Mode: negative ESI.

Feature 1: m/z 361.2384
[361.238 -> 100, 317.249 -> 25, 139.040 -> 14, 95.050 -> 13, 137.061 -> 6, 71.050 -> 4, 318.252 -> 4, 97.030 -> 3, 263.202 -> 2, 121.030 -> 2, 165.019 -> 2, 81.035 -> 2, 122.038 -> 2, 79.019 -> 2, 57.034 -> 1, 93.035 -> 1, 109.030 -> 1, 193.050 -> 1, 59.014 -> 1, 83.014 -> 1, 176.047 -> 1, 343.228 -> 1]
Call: C22H33O4-; most likely C22H34O4 as [M-H]-. No structure assigned. Likely class: Organooxygen compounds. (p = 0.99). Energy setting: 27.5.
Chance of each structure for C22H34O4 [M-H]-: 16% CCCCCC=CCCCCCCCC(=O)c1c(O)cc(O)c(C)c1O (in silico); 84% other
Peak formulas, by exact mass: 71.050: C4H7O-; 79.019: C5H3O-; 81.035: C5H5O-; 95.050: C6H7O-; 97.030: C5H5O2-; 121.030: C7H5O2-; 137.061: C8H9O2-; 139.040: C7H7O3-; 165.019: C8H5O4-; 263.202: C17H27O2- (loss of C5H6O2); 317.249: C21H33O2- (loss of CO2); 361.238: precursor

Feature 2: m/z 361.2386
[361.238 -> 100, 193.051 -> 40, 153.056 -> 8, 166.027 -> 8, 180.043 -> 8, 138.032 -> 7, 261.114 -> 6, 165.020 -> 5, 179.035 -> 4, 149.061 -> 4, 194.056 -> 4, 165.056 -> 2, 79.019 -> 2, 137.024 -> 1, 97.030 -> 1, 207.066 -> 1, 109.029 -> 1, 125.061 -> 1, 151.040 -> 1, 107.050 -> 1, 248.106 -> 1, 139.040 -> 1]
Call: C22H33O4-; most likely C22H34O4 as [M-H]-. No structure assigned. (p = 0.99). Energy setting: 27.5.
Peak formulas, by exact mass: 79.019: C5H3O-; 138.032: C7H6O3-•; 149.061: C9H9O2-; 153.056: C8H9O3-; 165.020: C8H5O4-; 165.056: C9H9O3-; 166.027: C8H6O4-•; 179.035: C9H7O4-; 180.043: C9H8O4-•; 193.051: C10H9O4-; 261.114: C15H17O4-; 361.238: precursor

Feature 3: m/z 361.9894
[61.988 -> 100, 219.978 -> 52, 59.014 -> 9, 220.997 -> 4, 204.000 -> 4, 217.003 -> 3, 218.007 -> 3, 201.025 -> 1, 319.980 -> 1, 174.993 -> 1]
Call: Not annotated. Energy setting: 27.5.

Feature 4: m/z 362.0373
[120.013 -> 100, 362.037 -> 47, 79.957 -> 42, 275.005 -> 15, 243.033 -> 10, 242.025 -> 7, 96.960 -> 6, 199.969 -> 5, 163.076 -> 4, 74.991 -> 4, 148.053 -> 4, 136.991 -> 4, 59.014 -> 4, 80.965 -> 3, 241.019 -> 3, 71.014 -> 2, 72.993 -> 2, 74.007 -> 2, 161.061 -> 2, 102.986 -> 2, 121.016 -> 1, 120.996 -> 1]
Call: C13H16NO7S2-; most likely C13H17NO7S2 as [M-H]-. No structure assigned. Likely class: Carboxylic acids and derivatives. (p = 0.99). Energy setting: 27.5.
Peak formulas, by exact mass: 74.991: C2H3OS-; 96.960: HO4S-; 120.013: C3H6NO2S-; 163.076: C10H11O2-; 199.969: C3H6NO5S2-; 243.033: C10H11O5S-; 275.005: C10H11O5S2- (loss of C3H5NO2); 362.037: precursor

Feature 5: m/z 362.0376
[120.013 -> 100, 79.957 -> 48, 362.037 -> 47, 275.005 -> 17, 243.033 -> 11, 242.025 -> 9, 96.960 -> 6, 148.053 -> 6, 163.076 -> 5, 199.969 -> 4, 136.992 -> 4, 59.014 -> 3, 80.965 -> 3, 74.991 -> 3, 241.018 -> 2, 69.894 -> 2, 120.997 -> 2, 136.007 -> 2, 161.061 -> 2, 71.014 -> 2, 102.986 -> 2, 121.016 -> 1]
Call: C13H16NO7S2-; most likely C13H17NO7S2 as [M-H]-. No structure assigned. Likely class: Carboxylic acids and derivatives. (p = 0.99). Energy setting: 27.5.
Peak formulas, by exact mass: 96.960: HO4S-; 120.013: C3H6NO2S-; 136.992: C3H5O4S-; 163.076: C10H11O2-; 199.969: C3H6NO5S2-; 243.033: C10H11O5S-; 275.005: C10H11O5S2- (loss of C3H5NO2); 362.037: precursor

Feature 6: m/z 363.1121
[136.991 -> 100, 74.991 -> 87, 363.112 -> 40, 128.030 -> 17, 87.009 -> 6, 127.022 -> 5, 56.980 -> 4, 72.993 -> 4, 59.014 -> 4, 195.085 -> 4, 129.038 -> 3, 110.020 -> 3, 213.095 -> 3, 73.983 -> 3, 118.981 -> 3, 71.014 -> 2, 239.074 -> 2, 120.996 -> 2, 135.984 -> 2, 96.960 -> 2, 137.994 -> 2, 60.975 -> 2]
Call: Best ion formula, uncertain: C15H23O8S-. (p = 0.51). Energy setting: 27.5.
Peak formulas, by exact mass: 74.991: C2H3OS-; 87.009: C3H3O3-; 127.022: C6H7OS-; 136.991: C3H5O4S-; 363.112: precursor

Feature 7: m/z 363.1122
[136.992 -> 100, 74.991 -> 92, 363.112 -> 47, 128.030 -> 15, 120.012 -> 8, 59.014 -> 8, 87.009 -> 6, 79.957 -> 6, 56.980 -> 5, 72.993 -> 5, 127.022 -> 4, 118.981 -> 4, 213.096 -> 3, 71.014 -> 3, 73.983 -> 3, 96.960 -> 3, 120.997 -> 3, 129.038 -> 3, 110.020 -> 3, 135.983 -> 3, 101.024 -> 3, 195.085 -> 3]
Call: Best ion formula, uncertain: C15H23O8S-. (p = 0.51). Energy setting: 27.5.
Peak formulas, by exact mass: 56.980: C2HS-; 59.014: C2H3O2-; 72.993: C2HO3-; 74.991: C2H3OS-; 87.009: C3H3O3-; 136.992: C3H5O4S-; 363.112: precursor

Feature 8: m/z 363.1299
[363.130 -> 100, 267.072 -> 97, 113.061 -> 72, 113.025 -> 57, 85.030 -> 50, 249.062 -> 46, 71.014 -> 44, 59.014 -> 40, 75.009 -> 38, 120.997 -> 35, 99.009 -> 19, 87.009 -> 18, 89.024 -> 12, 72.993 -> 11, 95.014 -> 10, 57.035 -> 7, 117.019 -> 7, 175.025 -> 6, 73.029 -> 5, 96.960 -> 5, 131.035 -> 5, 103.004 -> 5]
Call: The ion is C15H23O10-. (p = 1.00). Energy setting: 27.5.
Peak formulas, by exact mass: 57.035: C3H5O-; 59.014: C2H3O2-; 71.014: C3H3O2-; 72.993: C2HO3-; 73.029: C3H5O2-; 75.009: C2H3O3-; 85.030: C4H5O2-; 87.009: C3H3O3-; 89.024: C3H5O3-; 95.014: C5H3O2-; 99.009: C4H3O3-; 103.004: C3H3O4-; 113.025: C5H5O3-; 113.061: C6H9O2-; 117.019: C4H5O4-; 131.035: C5H7O4-; 175.025: C6H7O6-; 249.062: C9H13O8-; 267.072: C9H15O9- (loss of C6H8O); 363.130: precursor

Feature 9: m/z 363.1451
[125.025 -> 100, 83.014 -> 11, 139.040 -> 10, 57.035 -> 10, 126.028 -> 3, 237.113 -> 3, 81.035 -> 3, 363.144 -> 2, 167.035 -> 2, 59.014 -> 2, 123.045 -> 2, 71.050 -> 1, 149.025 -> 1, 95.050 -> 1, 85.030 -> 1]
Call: C19H23O7-; most likely C19H24O7 as [M-H]-. No structure assigned. (p = 0.97). Energy setting: 27.5.
Peak formulas, by exact mass: 57.035: C3H5O-; 83.014: C4H3O2-; 125.025: C6H5O3-; 139.040: C7H7O3-; 363.144: precursor

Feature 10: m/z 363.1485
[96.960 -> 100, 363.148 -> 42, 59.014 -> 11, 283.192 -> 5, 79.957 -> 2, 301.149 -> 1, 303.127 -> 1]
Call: C16H27O7S-; most likely C16H28O7S as [M-H]-. No structure assigned. (p = 0.88). Energy setting: 27.5.
Peak formulas, by exact mass: 59.014: C2H3O2-; 96.960: HO4S-; 283.192: C16H27O4- (loss of SO3); 363.148: precursor

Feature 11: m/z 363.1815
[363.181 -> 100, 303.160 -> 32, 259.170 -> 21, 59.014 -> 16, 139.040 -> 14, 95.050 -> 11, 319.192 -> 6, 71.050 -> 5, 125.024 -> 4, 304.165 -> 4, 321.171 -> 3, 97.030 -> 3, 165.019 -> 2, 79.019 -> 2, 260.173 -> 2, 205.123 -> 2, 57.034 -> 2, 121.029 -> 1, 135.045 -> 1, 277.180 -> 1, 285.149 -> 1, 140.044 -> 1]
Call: The ion is C20H27O6-. (p = 1.00). Energy setting: 27.5.
Peak formulas, by exact mass: 57.034: C3H5O-; 59.014: C2H3O2-; 71.050: C4H7O-; 79.019: C5H3O-; 95.050: C6H7O-; 97.030: C5H5O2-; 125.024: C6H5O3-; 139.040: C7H7O3-; 165.019: C8H5O4-; 205.123: C13H17O2-; 259.170: C17H23O2-; 303.160: C18H23O4- (loss of C2H4O2); 319.192: C19H27O4- (loss of CO2); 321.171: C18H25O5- (loss of C2H2O); 363.181: precursor

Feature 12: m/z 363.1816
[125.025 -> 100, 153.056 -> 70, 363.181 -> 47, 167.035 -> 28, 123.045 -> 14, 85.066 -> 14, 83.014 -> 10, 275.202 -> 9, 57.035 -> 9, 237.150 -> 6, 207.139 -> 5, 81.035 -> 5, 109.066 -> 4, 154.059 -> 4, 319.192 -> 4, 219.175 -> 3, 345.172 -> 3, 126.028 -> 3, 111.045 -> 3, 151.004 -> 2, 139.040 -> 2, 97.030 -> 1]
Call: C20H27O6-; most likely C20H28O6 as [M-H]-. No structure assigned. (p = 0.98). Energy setting: 27.5.
Peak formulas, by exact mass: 57.035: C3H5O-; 81.035: C5H5O-; 83.014: C4H3O2-; 85.066: C5H9O-; 109.066: C7H9O-; 123.045: C7H7O2-; 125.025: C6H5O3-; 153.056: C8H9O3-; 167.035: C8H7O4-; 207.139: C13H19O2-; 237.150: C14H21O3-; 275.202: C18H27O2- (loss of C2O4); 363.181: precursor

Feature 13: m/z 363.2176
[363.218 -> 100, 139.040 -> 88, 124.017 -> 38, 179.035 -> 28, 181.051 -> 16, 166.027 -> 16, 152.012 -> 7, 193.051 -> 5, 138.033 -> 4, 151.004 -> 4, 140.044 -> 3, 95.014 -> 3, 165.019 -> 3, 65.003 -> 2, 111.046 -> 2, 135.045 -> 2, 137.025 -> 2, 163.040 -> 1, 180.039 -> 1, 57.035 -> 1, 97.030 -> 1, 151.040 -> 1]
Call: C21H31O5-; most likely C21H32O5 as [M-H]-. No structure assigned. (p = 0.98). Energy setting: 27.5.
Peak formulas, by exact mass: 124.017: C6H4O3-•; 139.040: C7H7O3-; 166.027: C8H6O4-•; 179.035: C9H7O4-; 181.051: C9H9O4-; 193.051: C10H9O4-; 363.218: precursor

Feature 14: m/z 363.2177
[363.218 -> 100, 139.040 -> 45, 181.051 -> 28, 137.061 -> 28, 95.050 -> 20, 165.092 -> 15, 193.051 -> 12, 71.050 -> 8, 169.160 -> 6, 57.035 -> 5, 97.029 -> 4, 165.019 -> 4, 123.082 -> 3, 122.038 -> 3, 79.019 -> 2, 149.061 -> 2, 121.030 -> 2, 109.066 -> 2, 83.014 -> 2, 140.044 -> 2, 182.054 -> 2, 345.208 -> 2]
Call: C21H31O5-; most likely C21H32O5 as [M-H]-. No structure assigned. (p = 0.99). Energy setting: 27.5.
Chance of each structure for C21H32O5 [M-H]-: 19% CCCCCCCCCC(=O)CCCC(=O)c1c(O)cc(O)c(C)c1O (in silico); 81% other
Peak formulas, by exact mass: 57.035: C3H5O-; 71.050: C4H7O-; 79.019: C5H3O-; 83.014: C4H3O2-; 95.050: C6H7O-; 97.029: C5H5O2-; 109.066: C7H9O-; 121.030: C7H5O2-; 123.082: C8H11O-; 137.061: C8H9O2-; 139.040: C7H7O3-; 149.061: C9H9O2-; 165.019: C8H5O4-; 165.092: C10H13O2-; 169.160: C11H21O-; 181.051: C9H9O4-; 193.051: C10H9O4-; 363.218: precursor

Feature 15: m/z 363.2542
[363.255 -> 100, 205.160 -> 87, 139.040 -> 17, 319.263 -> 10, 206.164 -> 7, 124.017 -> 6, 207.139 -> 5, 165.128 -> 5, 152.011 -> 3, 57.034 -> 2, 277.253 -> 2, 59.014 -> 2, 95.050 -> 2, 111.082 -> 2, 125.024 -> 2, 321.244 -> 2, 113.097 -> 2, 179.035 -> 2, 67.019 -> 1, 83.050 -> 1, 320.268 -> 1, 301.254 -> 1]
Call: C22H35O4-; most likely C22H36O4 as [M-H]-. No structure assigned. (p = 0.99). Energy setting: 27.5.
Peak formulas, by exact mass: 139.040: C7H7O3-; 165.128: C11H17O-; 205.160: C14H21O-; 207.139: C13H19O2-; 363.255: precursor

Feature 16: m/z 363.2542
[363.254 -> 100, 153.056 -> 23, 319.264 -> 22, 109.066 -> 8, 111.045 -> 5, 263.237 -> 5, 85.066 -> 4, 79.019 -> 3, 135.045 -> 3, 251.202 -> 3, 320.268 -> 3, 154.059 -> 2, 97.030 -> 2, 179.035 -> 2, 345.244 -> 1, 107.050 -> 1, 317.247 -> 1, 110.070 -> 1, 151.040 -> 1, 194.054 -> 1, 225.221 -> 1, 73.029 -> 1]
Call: C22H35O4-; most likely C22H36O4 as [M-H]-. No structure assigned. (p = 0.99). Energy setting: 27.5.
Chance of each structure for C22H36O4 [M-H]-: 21% CCCCCCCCCCCCCC(=O)c1c(O)c(C)c(O)c(C)c1O (in silico); 79% other
Peak formulas, by exact mass: 79.019: C5H3O-; 85.066: C5H9O-; 97.030: C5H5O2-; 107.050: C7H7O-; 109.066: C7H9O-; 111.045: C6H7O2-; 135.045: C8H7O2-; 153.056: C8H9O3-; 179.035: C9H7O4-; 251.202: C16H27O2-; 319.264: C21H35O2- (loss of CO2); 345.244: C22H33O3- (loss of H2O); 363.254: precursor

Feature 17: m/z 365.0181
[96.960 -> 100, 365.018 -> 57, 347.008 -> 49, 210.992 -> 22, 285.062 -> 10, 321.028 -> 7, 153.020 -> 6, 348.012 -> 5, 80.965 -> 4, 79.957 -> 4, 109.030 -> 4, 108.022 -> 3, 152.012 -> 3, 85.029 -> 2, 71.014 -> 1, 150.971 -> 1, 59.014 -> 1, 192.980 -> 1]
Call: C12H13O11S-; most likely C12H14O11S as [M-H]-. No structure assigned. (p = 0.98). Energy setting: 27.5.
Chance of each structure for C12H14O11S [M-H]-: 15% O=C(O)c1cc(OC2OCC(OS(=O)(=O)O)C(O)C2O)ccc1O (in silico); 3% O=C(O)c1cc(OC2OCC(O)C(OS(=O)(=O)O)C2O)ccc1O (in silico); 82% other
Peak formulas, by exact mass: 96.960: HO4S-; 153.020: C7H5O4-; 210.992: C5H7O7S-; 285.062: C12H13O8- (loss of SO3); 321.028: C11H13O9S- (loss of CO2); 347.008: C12H11O10S- (loss of H2O); 365.018: precursor

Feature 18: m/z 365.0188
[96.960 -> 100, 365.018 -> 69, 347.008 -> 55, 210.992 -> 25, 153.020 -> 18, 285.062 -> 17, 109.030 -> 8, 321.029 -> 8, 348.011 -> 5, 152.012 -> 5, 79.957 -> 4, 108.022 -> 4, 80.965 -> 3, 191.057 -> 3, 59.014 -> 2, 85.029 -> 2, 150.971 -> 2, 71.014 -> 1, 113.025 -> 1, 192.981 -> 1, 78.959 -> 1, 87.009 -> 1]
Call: C12H13O11S-; most likely C12H14O11S as [M-H]-. No structure assigned. (p = 0.98). Energy setting: 27.5.
Chance of each structure for C12H14O11S [M-H]-: 15% O=C(O)c1cc(OC2OCC(OS(=O)(=O)O)C(O)C2O)ccc1O (in silico); 3% O=C(O)c1cc(OC2OCC(O)C(OS(=O)(=O)O)C2O)ccc1O (in silico); 82% other
Peak formulas, by exact mass: 96.960: HO4S-; 109.030: C6H5O2-; 153.020: C7H5O4-; 210.992: C5H7O7S-; 285.062: C12H13O8- (loss of SO3); 321.029: C11H13O9S- (loss of CO2); 347.008: C12H11O10S- (loss of H2O); 365.018: precursor

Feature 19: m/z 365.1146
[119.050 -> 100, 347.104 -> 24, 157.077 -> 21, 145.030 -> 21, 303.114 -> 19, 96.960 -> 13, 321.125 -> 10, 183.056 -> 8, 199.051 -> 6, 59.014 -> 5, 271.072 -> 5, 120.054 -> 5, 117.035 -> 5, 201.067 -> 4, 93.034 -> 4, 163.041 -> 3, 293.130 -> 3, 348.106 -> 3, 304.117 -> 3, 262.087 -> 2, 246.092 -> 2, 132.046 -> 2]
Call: C20H17N2O5-; most likely C20H18N2O5 as [M-H]-. No structure assigned. (p = 0.83). Energy setting: 27.5.
Peak formulas, by exact mass: 59.014: C2H3O2-; 117.035: C8H5O-; 119.050: C8H7O-; 145.030: C9H5O2-; 157.077: C10H9N2-; 183.056: C11H7N2O-; 199.051: C11H7N2O2-; 271.072: C14H11N2O4- (loss of C6H6O); 303.114: C19H15N2O2- (loss of CH2O3); 321.125: C19H17N2O3- (loss of CO2); 347.104: C20H15N2O4- (loss of H2O)

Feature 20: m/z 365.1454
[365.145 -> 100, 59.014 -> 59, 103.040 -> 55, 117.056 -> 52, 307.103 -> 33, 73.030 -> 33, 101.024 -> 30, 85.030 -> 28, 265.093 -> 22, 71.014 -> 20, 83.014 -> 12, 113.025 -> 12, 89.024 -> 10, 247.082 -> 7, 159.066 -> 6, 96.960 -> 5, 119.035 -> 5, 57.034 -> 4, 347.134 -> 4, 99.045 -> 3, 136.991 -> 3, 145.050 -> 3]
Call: C15H25O10-; most likely C15H26O10 as [M-H]-. No structure assigned. (p = 0.99). Energy setting: 27.5.
Peak formulas, by exact mass: 57.034: C3H5O-; 59.014: C2H3O2-; 71.014: C3H3O2-; 73.030: C3H5O2-; 83.014: C4H3O2-; 85.030: C4H5O2-; 89.024: C3H5O3-; 99.045: C5H7O2-; 101.024: C4H5O3-; 103.040: C4H7O3-; 113.025: C5H5O3-; 117.056: C5H9O3-; 119.035: C4H7O4-; 145.050: C6H9O4-; 159.066: C7H11O4-; 247.082: C10H15O7-; 265.093: C10H17O8-; 307.103: C12H19O9- (loss of C3H6O); 365.145: precursor

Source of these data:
Organism listed for the study: Syzygium hancei
MS platform: Q Exactive
Data set: Reference metabolome of Syzygium hancei, several tissues, redundant spectra removed
